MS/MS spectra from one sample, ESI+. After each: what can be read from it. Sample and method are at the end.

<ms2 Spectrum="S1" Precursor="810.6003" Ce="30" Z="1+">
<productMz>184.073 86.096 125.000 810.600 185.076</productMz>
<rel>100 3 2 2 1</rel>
<assignment>"C5H15NO4P+" "" "" "C46H85NO8P+ precursor" ""</assignment>
</ms2>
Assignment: Ion C46H85NO8P+, likely [M+H]+ of C46H84NO8P; structure open. Confidence 1.00. RT 771 s.

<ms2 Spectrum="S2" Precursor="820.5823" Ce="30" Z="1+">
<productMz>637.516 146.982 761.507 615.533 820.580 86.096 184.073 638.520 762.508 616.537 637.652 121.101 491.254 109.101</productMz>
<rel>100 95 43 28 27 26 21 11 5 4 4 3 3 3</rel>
<assignment>"" "C2H5NaO4P+" "C42H75NaO8P+ loss of C3H9N" "C40H71O4+" "C45H84NNaO8P+ precursor" "C5H12N+" "" "" "" "" "" "" "" ""</assignment>
</ms2>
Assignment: Tentative composition C45H84NNaO8P+. RT 771 s.

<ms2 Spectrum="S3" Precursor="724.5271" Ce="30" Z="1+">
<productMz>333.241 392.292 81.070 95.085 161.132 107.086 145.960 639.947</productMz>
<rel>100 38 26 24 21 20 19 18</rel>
<assignment>"C21H33O3+" "C20H43NO4P+" "C6H9+" "C7H11+" "C12H17+" "C8H11+" "" ""</assignment>
</ms2>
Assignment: The ion is C41H75NO7P+. Likely class: Glycerophospholipids. Confidence 0.98. RT 771 s.

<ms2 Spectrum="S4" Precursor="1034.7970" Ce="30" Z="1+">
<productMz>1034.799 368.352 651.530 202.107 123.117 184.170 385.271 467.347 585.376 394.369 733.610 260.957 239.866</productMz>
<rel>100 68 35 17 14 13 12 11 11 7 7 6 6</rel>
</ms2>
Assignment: Not annotated. RT 774 s.

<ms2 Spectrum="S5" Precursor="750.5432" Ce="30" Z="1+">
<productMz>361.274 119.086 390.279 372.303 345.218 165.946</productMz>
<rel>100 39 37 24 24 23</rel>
<assignment>"C23H37O3+" "C9H11+" "C27H36NO+" "" "C18H34O4P+" ""</assignment>
</ms2>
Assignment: The ion is C43H77NO7P+. Confidence 0.91. RT 776 s.

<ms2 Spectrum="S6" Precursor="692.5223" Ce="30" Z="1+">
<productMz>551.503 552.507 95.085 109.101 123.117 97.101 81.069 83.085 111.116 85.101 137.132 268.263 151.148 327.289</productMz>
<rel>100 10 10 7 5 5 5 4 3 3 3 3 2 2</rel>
<assignment>"C35H67O4+ loss of C2H8NO4P" "" "C7H11+" "C8H13+" "C9H15+" "C7H13+" "C6H9+" "C6H11+" "" "" "" "" "" ""</assignment>
</ms2>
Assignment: phosphatidylethanolamine; PE 32:0; C37H74NO8P; [M+H]+. RT 777 s.

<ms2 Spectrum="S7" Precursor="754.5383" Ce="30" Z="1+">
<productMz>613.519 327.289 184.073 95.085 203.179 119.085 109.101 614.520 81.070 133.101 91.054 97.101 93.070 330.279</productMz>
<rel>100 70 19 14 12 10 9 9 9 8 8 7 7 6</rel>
<assignment>"C40H69O4+ loss of C2H8NO4P" "C20H39O3+" "C5H15NO4P+" "C7H11+" "C15H23+" "C9H11+" "C8H13+" "" "C6H9+" "C10H13+" "C7H7+" "C7H13+" "C7H9+" "C22H36NO+"</assignment>
</ms2>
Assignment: The ion is C42H77NO8P+. Likely class: Glycerophospholipids. Confidence 1.00. RT 777 s.

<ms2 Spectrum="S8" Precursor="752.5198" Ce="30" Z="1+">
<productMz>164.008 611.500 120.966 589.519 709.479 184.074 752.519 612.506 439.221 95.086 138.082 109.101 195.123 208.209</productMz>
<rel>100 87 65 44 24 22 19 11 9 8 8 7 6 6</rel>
<assignment>"C2H8NNaO4P+" "" "" "C38H69O4+ loss of C2H7NNaO4P" "" "" "C40H76NNaO8P+ precursor" "" "C21H37NaO6P+" "C7H11+" "" "C8H13+" "C8H19O5+" ""</assignment>
</ms2>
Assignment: The ion is C40H76NNaO8P+. Confidence 0.97. RT 777 s.

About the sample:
Species: Caenorhabditis elegans
MS platform: Thermo Orbitrap ID-X Tribrid
Run details: time: day 1 adult; method: positive mode lipidomics, C18; medium: NGM plates with OP50, 51 mM NaCl; genotype: osm-8(dr170) ptr-23(dr180) double mutant; material: whole worms (day 1 adults); sample source: C.Elegans tissue
Title: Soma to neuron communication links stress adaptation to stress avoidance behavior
